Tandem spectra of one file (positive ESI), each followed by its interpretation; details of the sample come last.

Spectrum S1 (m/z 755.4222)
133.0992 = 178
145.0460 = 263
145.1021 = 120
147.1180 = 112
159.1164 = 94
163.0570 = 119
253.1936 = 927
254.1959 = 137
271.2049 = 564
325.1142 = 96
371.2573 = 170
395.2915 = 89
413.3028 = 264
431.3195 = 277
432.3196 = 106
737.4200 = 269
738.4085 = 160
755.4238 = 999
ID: Not annotated. RT 274 s.

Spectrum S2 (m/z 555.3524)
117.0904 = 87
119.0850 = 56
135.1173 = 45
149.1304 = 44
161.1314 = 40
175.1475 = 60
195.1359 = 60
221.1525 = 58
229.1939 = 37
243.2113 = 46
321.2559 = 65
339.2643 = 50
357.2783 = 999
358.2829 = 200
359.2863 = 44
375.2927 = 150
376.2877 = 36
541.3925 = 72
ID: Ion C30H51O9+, likely [M+H]+ of C30H50O9; structure open. RT 281 s.
Structure candidates for C30H50O9 [M+H]+, most likely first: CC(CCC(=O)O)C1CCC2C3CC(OC4OC(CO)C(O)C(O)C4O)C4CC(O)CCC4(C)C3CCC12C, p=0.15 | CC(CCC(=O)O)C1CCC2C3CCC4CC(OC5OC(CO)C(O)C(O)C5O)CCC4(C)C3CC(O)C12C, p=0.09 | chenodeoxycholic acid-3-O-glucoside, CC(CCC(=O)O)C1CCC2C3C(O)CC4CC(OC5OC(CO)C(O)C(O)C5O)CCC4(C)C3CCC12C, p=0.06 | not listed, p=0.70

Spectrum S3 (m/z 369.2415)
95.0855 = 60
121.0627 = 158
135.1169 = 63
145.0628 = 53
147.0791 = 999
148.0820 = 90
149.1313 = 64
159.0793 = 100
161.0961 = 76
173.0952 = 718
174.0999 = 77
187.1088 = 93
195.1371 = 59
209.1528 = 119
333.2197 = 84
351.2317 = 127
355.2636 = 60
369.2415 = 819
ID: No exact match. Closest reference: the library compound, CC(CCCO)C1CCC2C3C(O)CC4=CC(=O)C=CC4(C)C3CCC12C ([M+H-H2O]+ 355.2632), shifted by +13.9793 (+O -H2). (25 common, 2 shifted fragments) Ion formula C24H33O3+. Probably CH2 oxidized to a carbonyl; the site is not known. The scaffold is a hypothesis. RT 282 s.

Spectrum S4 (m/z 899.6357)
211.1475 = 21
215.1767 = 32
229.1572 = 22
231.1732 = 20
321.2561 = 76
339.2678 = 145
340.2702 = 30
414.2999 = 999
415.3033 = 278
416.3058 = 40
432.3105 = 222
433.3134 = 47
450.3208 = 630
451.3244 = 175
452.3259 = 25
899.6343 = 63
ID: Ion formula C52H87N2O10+; adduct and structure open. RT 288 s.

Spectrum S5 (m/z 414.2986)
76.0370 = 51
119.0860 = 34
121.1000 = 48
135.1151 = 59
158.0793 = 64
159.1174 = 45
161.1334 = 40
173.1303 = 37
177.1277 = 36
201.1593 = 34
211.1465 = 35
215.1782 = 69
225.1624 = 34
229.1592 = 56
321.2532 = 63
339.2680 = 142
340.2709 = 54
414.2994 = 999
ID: Ion formula C26H40NO3+; adduct and structure open. May be an in-source fragment. RT 289 s.

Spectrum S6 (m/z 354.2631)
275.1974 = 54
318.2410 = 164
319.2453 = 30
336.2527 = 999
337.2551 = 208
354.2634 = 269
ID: Ion C20H36NO4+, likely [M+H]+ of C20H35NO4; structure open. RT 290 s.

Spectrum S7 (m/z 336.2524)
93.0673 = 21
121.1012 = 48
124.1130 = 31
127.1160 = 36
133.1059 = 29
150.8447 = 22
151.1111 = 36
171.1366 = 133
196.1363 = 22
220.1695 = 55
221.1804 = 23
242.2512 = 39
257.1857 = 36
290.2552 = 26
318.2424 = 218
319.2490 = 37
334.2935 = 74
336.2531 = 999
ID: Ion formula C20H34NO3+; adduct and structure open. RT 292 s.

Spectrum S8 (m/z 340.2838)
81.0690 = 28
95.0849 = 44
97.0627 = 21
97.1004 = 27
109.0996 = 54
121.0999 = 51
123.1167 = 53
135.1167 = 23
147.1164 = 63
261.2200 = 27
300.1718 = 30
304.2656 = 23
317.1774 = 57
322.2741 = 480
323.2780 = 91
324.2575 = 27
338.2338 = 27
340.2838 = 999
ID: Ion C20H38NO3+, likely [M+H]+ of C20H37NO3; structure open. RT 296 s.

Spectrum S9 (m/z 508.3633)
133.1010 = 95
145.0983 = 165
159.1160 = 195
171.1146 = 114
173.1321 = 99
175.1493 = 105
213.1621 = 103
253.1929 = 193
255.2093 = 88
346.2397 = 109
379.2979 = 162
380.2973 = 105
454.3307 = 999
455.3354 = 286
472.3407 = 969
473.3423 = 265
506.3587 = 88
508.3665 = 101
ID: Ion C29H50NO6+, likely [M+H]+ of C29H49NO6; structure open. Class: Steroids and steroid derivatives. RT 297 s.

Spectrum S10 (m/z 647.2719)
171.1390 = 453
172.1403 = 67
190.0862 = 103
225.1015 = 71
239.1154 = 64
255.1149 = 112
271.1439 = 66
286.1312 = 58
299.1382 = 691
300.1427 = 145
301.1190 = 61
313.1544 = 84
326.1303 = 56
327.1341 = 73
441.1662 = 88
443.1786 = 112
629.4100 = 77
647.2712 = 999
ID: No annotation. RT 301 s.

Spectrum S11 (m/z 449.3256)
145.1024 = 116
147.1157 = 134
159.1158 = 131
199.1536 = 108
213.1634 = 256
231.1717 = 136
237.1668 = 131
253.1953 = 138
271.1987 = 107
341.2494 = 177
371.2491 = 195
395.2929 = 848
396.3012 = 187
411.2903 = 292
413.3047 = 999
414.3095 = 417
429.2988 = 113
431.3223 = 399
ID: Ion formula C27H45O5+; adduct and structure open. RT 310 s.

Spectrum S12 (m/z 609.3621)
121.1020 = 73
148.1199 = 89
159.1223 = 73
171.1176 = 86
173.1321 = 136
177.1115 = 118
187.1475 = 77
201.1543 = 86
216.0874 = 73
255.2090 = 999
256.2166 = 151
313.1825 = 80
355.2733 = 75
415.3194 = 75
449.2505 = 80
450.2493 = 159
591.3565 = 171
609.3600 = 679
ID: Ion formula C33H53O10+; adduct and structure open. RT 310 s.

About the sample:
Organism: Homo sapiens
MS platform: maXis impact HD
Preparation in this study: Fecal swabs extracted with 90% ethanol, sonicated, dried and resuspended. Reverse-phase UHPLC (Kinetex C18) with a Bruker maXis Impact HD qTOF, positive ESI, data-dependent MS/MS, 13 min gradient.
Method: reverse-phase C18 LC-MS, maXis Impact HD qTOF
Material: stool (fecal swab)
Extract: 90% ethanol-water
Study: American Gut Phase 1 - Metabolomics
